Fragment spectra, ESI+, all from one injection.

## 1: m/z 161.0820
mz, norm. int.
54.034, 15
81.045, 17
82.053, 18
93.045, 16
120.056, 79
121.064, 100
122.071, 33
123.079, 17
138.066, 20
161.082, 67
Composition C8H9N4+; not identified further. Confidence 1.00. Retention 7.4 min.
Peaks: 54.034 C3H4N+ loss of C5H5N3; 81.045 C4H5N2+ loss of C4H4N2; 93.045 C5H5N2+ loss of C3H4N2; 120.056 C6H6N3+ loss of C2H3N; 121.064 C6H7N3+•; 122.071 C6H8N3+ loss of C2HN; 161.082 precursor

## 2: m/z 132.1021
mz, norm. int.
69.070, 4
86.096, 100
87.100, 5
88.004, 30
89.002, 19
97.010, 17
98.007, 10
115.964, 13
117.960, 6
C6H14NO2+; most likely C6H13NO2 as [M+H]+. No structure assigned. Likely class: Carboxylic acids and derivatives. Confidence 1.00. Retention 6.2 min.
Peaks: 86.096 C5H12N+ loss of CH2O2
Candidates for C6H13NO2 [M+H]+, with the chance of each: Leucine, CC(C)CC(N)C(=O)O (0.13); Isoleucine, CCC(C)C(N)C(=O)O (0.06); Norleucine, CCCCC(N)C(=O)O (0.04); none of these (0.77)

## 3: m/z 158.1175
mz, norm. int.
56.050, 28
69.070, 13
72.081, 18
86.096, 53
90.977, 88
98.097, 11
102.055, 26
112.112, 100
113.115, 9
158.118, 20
C8H16NO2+; most likely C8H15NO2 as [M+H]+. No structure assigned. Likely class: Carboxylic acids and derivatives. Confidence 0.90. Retention 6.8 min.
Peaks: 56.050 C3H6N+ loss of C5H10O2; 69.070 C5H9+ loss of C3H7NO2; 72.081 C4H10N+ loss of C4H6O2; 86.096 C5H12N+ loss of C3H4O2; 98.097 C6H12N+ loss of C2H4O2; 102.055 C4H8NO2+ loss of C4H8; 112.112 C7H14N+ loss of CH2O2; 158.118 precursor
Candidates for C8H15NO2 [M+H]+, with the chance of each: 2-(ethenylamino)-4-methylpentanoic acid, C=CNC(CC(C)C)C(=O)O (0.11); 2-methyl-4-(2-methylpropyl)-1,3-oxazolidin-5-one, CC(C)CC1NC(C)OC1=O (0.11); none of these (0.78)

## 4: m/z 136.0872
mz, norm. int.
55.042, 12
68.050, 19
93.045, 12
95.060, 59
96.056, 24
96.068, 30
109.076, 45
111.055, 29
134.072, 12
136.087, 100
Composition C7H10N3+; not identified further. Confidence 0.94. Retention 7.3 min.
Peaks: 68.050 C4H6N+ loss of C3H4N2; 93.045 C5H5N2+ loss of C2H5N; 95.060 C5H7N2+ loss of C2H3N; 96.056 C4H6N3+ loss of C3H4; 109.076 C6H9N2+ loss of HCN; 136.087 precursor

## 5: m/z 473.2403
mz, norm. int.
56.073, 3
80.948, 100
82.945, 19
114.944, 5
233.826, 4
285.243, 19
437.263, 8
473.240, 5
No annotation. Retention 5.0 min.

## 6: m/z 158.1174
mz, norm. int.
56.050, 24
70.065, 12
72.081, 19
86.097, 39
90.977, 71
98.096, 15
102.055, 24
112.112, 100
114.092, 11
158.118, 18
C8H16NO2+; most likely C8H15NO2 as [M+H]+. No structure assigned. Likely class: Carboxylic acids and derivatives. Confidence 0.90. Retention 6.2 min.
Peaks: 56.050 C3H6N+ loss of C5H10O2; 70.065 C4H8N+ loss of C4H8O2; 72.081 C4H10N+ loss of C4H6O2; 86.097 C5H12N+ loss of C3H4O2; 98.096 C6H12N+ loss of C2H4O2; 102.055 C4H8NO2+ loss of C4H8; 112.112 C7H14N+ loss of CH2O2; 114.092 C6H12NO+ loss of C2H4O; 158.118 precursor
Candidates for C8H15NO2 [M+H]+, with the chance of each: 2-(ethenylamino)-4-methylpentanoic acid, C=CNC(CC(C)C)C(=O)O (0.11); 2-methyl-4-(2-methylpropyl)-1,3-oxazolidin-5-one, CC(C)CC1NC(C)OC1=O (0.11); none of these (0.78)

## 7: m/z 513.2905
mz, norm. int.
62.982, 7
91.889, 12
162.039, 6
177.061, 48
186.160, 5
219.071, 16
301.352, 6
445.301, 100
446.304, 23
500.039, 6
Unknown. Retention 4.7 min.

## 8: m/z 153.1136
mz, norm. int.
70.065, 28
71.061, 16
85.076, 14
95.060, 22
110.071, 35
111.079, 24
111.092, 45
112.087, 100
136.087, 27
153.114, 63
Composition C7H13N4+; not identified further. Confidence 1.00. Retention 7.2 min.
Peaks: 70.065 C4H8N+ loss of C3H5N3; 71.061 C3H7N2+ loss of C4H6N2; 85.076 C4H9N2+ loss of C3H4N2; 95.060 C5H7N2+ loss of C2H6N2; 110.071 C5H8N3+ loss of C2H5N; 111.092 C6H11N2+ loss of CH2N2; 112.087 C5H10N3+ loss of C2H3N; 136.087 C7H10N3+ loss of NH3; 153.114 precursor

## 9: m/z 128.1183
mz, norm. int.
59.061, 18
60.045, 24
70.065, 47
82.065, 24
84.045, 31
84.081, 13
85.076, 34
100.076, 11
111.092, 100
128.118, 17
C6H14N3+; most likely C6H13N3 as [M+H]+. No structure assigned. Confidence 0.78. Retention 6.8 min.
Peaks: 59.061 C2H7N2+ loss of C4H7N; 70.065 C4H8N+ loss of C2H6N2; 82.065 C5H8N+ loss of CH6N2; 84.081 C5H10N+ loss of CH4N2; 85.076 C4H9N2+ loss of C2H5N; 111.092 C6H11N2+ loss of NH3; 128.118 precursor

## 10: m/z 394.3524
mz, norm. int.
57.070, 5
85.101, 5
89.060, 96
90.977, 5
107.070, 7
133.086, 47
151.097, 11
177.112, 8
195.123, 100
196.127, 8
C21H48NO5+; most likely C21H44O5 as [M+NH4]+. No structure assigned. Likely class: Organooxygen compounds. Confidence 0.98. Retention 6.3 min.
Peaks: 57.070 C4H9+; 85.101 C6H13+; 107.070 C4H11O3+; 151.097 C6H15O4+; 195.123 C8H19O5+ loss of C13H29N
Candidates for C21H44O5 [M+NH4]+, with the chance of each: 2-[2-[2-(2-tridecoxyethoxy)ethoxy]ethoxy]ethanol, CCCCCCCCCCCCCOCCOCCOCCOCCO (0.13); 2-[2-[2-(2-tridecan-7-yloxyethoxy)ethoxy]ethoxy]ethanol, CCCCCCC(CCCCCC)OCCOCCOCCOCCO (0.06); CCCCCCCCCCCC(C)OCCOCCOCCOCCO (in silico) (0.04); none of these (0.77)

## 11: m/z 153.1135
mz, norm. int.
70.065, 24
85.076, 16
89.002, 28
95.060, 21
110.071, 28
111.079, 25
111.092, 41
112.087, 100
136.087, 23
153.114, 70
Composition C7H13N4+; not identified further. Confidence 1.00. Retention 6.9 min.
Peaks: 70.065 C4H8N+ loss of C3H5N3; 85.076 C4H9N2+ loss of C3H4N2; 95.060 C5H7N2+ loss of C2H6N2; 110.071 C5H8N3+ loss of C2H5N; 111.092 C6H11N2+ loss of CH2N2; 112.087 C5H10N3+ loss of C2H3N; 136.087 C7H10N3+ loss of NH3; 153.114 precursor

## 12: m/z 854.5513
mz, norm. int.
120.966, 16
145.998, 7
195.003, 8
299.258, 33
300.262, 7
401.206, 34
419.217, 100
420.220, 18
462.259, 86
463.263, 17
Not annotated. Retention 4.9 min.

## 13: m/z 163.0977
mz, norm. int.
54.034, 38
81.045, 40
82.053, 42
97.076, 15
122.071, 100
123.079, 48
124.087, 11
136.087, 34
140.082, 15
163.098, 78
Composition C8H11N4+; not identified further. Confidence 1.00. Retention 7.3 min.
Peaks: 54.034 C3H4N+ loss of C5H7N3; 81.045 C4H5N2+ loss of C4H6N2; 97.076 C5H9N2+ loss of C3H2N2; 122.071 C6H8N3+ loss of C2H3N; 123.079 C6H9N3+•; 124.087 C6H10N3+ loss of C2HN; 136.087 C7H10N3+ loss of HCN; 163.098 precursor

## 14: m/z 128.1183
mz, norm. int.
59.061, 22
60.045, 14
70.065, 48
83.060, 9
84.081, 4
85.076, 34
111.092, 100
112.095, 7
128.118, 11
Composition C6H14N3+; not identified further. Confidence 1.00. Retention 7.2 min.
Peaks: 59.061 C2H7N2+ loss of C4H7N; 70.065 C4H8N+ loss of C2H6N2; 83.060 C4H7N2+ loss of C2H7N; 84.081 C5H10N+ loss of CH4N2; 85.076 C4H9N2+ loss of C2H5N; 111.092 C6H11N2+ loss of NH3; 128.118 precursor
Candidates for C6H13N3 [M+H]+, with the chance of each: 2-(2-methyl-4,5-dihydroimidazol-1-yl)ethanamine, CC1=NCCN1CCN (0.10); none of these (0.90)

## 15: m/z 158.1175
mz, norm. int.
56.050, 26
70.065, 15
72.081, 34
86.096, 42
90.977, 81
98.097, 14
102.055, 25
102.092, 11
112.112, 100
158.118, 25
C8H16NO2+; most likely C8H15NO2 as [M+H]+. No structure assigned. Likely class: Carboxylic acids and derivatives. Confidence 0.90. Retention 6.1 min.
Peaks: 56.050 C3H6N+ loss of C5H10O2; 70.065 C4H8N+ loss of C4H8O2; 72.081 C4H10N+ loss of C4H6O2; 86.096 C5H12N+ loss of C3H4O2; 98.097 C6H12N+ loss of C2H4O2; 102.055 C4H8NO2+ loss of C4H8; 102.092 C5H12NO+ loss of C3H4O; 112.112 C7H14N+ loss of CH2O2; 158.118 precursor
Candidates for C8H15NO2 [M+H]+, with the chance of each: 2-(ethenylamino)-4-methylpentanoic acid, C=CNC(CC(C)C)C(=O)O (0.11); 2-methyl-4-(2-methylpropyl)-1,3-oxazolidin-5-one, CC(C)CC1NC(C)OC1=O (0.11); none of these (0.78)

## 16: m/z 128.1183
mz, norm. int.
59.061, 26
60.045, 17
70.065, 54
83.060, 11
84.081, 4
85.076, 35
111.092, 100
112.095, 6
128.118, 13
Composition C6H14N3+; not identified further. Confidence 1.00. Retention 7.4 min.
Peaks: 59.061 C2H7N2+ loss of C4H7N; 70.065 C4H8N+ loss of C2H6N2; 83.060 C4H7N2+ loss of C2H7N; 85.076 C4H9N2+ loss of C2H5N; 111.092 C6H11N2+ loss of NH3; 128.118 precursor
Candidates for C6H13N3 [M+H]+, with the chance of each: 2-(2-methyl-4,5-dihydroimidazol-1-yl)ethanamine, CC1=NCCN1CCN (0.10); none of these (0.90)

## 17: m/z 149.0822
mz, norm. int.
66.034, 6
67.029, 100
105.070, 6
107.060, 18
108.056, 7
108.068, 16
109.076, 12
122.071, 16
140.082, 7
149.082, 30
Composition C7H9N4+; not identified further. Confidence 1.00. Retention 7.3 min.
Peaks: 66.034 C4H4N+ loss of C3H5N3; 67.029 C3H3N2+ loss of C4H6N2; 107.060 C6H7N2+ loss of CH2N2; 108.056 C5H6N3+ loss of C2H3N; 108.068 C6H8N2+•; 109.076 C6H9N2+ loss of CN2; 122.071 C6H8N3+ loss of HCN; 149.082 precursor

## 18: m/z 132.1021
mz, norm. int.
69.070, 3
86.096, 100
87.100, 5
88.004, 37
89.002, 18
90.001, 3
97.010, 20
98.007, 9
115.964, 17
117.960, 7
C6H14NO2+; most likely C6H13NO2 as [M+H]+. No structure assigned. Likely class: Carboxylic acids and derivatives. Confidence 0.99. Retention 6.3 min.
Peaks: 86.096 C5H12N+ loss of CH2O2
Candidates for C6H13NO2 [M+H]+, with the chance of each: Leucine, CC(C)CC(N)C(=O)O (0.13); Isoleucine, CCC(C)C(N)C(=O)O (0.06); Norleucine, CCCCC(N)C(=O)O (0.04); none of these (0.77)

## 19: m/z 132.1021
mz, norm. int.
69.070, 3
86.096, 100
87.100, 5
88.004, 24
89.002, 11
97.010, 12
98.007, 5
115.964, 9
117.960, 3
C6H14NO2+; most likely C6H13NO2 as [M+H]+. No structure assigned. Likely class: Carboxylic acids and derivatives. Confidence 1.00. Retention 6.0 min.
Peaks: 86.096 C5H12N+ loss of CH2O2
Candidates for C6H13NO2 [M+H]+, with the chance of each: Leucine, CC(C)CC(N)C(=O)O (0.13); Isoleucine, CCC(C)C(N)C(=O)O (0.06); Norleucine, CCCCC(N)C(=O)O (0.04); none of these (0.77)

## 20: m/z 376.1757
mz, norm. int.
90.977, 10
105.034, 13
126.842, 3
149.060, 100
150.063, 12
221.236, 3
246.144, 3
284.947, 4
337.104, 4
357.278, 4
Unknown. Retention 5.1 min.

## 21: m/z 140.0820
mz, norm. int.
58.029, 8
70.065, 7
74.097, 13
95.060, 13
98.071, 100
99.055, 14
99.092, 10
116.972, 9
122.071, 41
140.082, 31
C6H10N3O+; most likely C6H9N3O as [M+H]+. No structure assigned. Confidence 0.95. Retention 7.3 min.
Peaks: 58.029 C2H4NO+ loss of C4H6N2; 70.065 C4H8N+ loss of C2H2N2O; 95.060 C5H7N2+ loss of CH3NO; 98.071 C4H8N3+ loss of C2H2O; 99.055 C4H7N2O+ loss of C2H3N; 122.071 C6H8N3+ loss of H2O; 140.082 precursor

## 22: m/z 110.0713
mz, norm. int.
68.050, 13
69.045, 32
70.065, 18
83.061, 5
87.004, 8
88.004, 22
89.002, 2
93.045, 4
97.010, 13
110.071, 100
Composition C5H8N3+; not identified further. Confidence 1.00. Retention 7.2 min.
Peaks: 68.050 C4H6N+ loss of CH2N2; 69.045 C3H5N2+ loss of C2H3N; 70.065 C4H8N+ loss of CN2; 83.061 C4H7N2+ loss of HCN; 93.045 C5H5N2+ loss of NH3; 110.071 precursor

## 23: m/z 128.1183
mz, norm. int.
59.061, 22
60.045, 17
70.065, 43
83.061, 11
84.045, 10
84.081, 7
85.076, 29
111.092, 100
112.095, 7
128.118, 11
Composition C6H14N3+; not identified further. Confidence 1.00. Retention 7.0 min.
Peaks: 59.061 C2H7N2+ loss of C4H7N; 70.065 C4H8N+ loss of C2H6N2; 83.061 C4H7N2+ loss of C2H7N; 84.081 C5H10N+ loss of CH4N2; 85.076 C4H9N2+ loss of C2H5N; 111.092 C6H11N2+ loss of NH3; 128.118 precursor
Candidates for C6H13N3 [M+H]+, with the chance of each: 2-(2-methyl-4,5-dihydroimidazol-1-yl)ethanamine, CC1=NCCN1CCN (0.10); none of these (0.90)

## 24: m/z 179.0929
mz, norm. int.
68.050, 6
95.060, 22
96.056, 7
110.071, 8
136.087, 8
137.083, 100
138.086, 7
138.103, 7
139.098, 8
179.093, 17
Composition C8H11N4O+; not identified further. Confidence 0.96. Retention 7.3 min.
Peaks: 68.050 C4H6N+ loss of C4H5N3O; 95.060 C5H7N2+ loss of C3H4N2O; 96.056 C4H6N3+ loss of C4H5NO; 110.071 C5H8N3+ loss of C3H3NO; 136.087 C7H10N3+ loss of HNCO; 137.083 C6H9N4+ loss of C2H2O; 179.093 precursor

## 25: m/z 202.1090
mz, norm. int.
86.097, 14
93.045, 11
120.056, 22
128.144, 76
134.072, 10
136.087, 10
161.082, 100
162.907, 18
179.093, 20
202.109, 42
Composition C10H12N5+; not identified further. Confidence 0.98. Retention 7.3 min.
Peaks: 93.045 C5H5N2+ loss of C5H7N3; 120.056 C6H6N3+ loss of C4H6N2; 134.072 C7H8N3+ loss of C3H4N2; 136.087 C7H10N3+ loss of C3H2N2; 161.082 C8H9N4+ loss of C2H3N; 202.109 precursor

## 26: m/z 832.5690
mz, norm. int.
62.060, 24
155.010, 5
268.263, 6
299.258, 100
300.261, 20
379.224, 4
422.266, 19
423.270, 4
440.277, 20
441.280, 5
No confident match or formula. Retention 4.9 min.

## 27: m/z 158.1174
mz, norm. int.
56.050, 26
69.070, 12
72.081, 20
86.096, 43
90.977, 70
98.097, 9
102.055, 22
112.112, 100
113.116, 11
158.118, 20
C8H16NO2+; most likely C8H15NO2 as [M+H]+. No structure assigned. Likely class: Carboxylic acids and derivatives. Confidence 0.90. Retention 6.6 min.
Peaks: 56.050 C3H6N+ loss of C5H10O2; 69.070 C5H9+ loss of C3H7NO2; 72.081 C4H10N+ loss of C4H6O2; 86.096 C5H12N+ loss of C3H4O2; 98.097 C6H12N+ loss of C2H4O2; 102.055 C4H8NO2+ loss of C4H8; 112.112 C7H14N+ loss of CH2O2; 158.118 precursor
Candidates for C8H15NO2 [M+H]+, with the chance of each: 2-(ethenylamino)-4-methylpentanoic acid, C=CNC(CC(C)C)C(=O)O (0.11); 2-methyl-4-(2-methylpropyl)-1,3-oxazolidin-5-one, CC(C)CC1NC(C)OC1=O (0.11); none of these (0.78)

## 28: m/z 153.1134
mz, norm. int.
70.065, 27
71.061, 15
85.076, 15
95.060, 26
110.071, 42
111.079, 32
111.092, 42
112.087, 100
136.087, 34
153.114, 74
Composition C7H13N4+; not identified further. Confidence 1.00. Retention 7.4 min.
Peaks: 70.065 C4H8N+ loss of C3H5N3; 71.061 C3H7N2+ loss of C4H6N2; 85.076 C4H9N2+ loss of C3H4N2; 95.060 C5H7N2+ loss of C2H6N2; 110.071 C5H8N3+ loss of C2H5N; 111.092 C6H11N2+ loss of CH2N2; 112.087 C5H10N3+ loss of C2H3N; 136.087 C7H10N3+ loss of NH3; 153.114 precursor

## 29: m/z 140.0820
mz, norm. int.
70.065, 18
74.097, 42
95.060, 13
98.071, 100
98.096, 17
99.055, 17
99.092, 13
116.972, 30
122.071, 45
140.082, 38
C6H10N3O+; most likely C6H9N3O as [M+H]+. No structure assigned. Confidence 0.91. Retention 7.1 min.
Peaks: 70.065 C4H8N+ loss of C2H2N2O; 95.060 C5H7N2+ loss of CH3NO; 98.071 C4H8N3+ loss of C2H2O; 99.055 C4H7N2O+ loss of C2H3N; 122.071 C6H8N3+ loss of H2O; 140.082 precursor

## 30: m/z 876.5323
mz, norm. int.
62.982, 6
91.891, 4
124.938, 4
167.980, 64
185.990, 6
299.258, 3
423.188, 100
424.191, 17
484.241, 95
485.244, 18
No annotation. Retention 4.9 min.

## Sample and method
Source: Akkermansia muciniphila
Instrument: Q Exactive
Preparation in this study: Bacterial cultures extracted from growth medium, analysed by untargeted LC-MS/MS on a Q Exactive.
This injection: material: bacterial culture; time: 72 h; strain: G000020225 | Akkermansia muciniphila ATCC BAA-835; treatment: bile acids added
Project: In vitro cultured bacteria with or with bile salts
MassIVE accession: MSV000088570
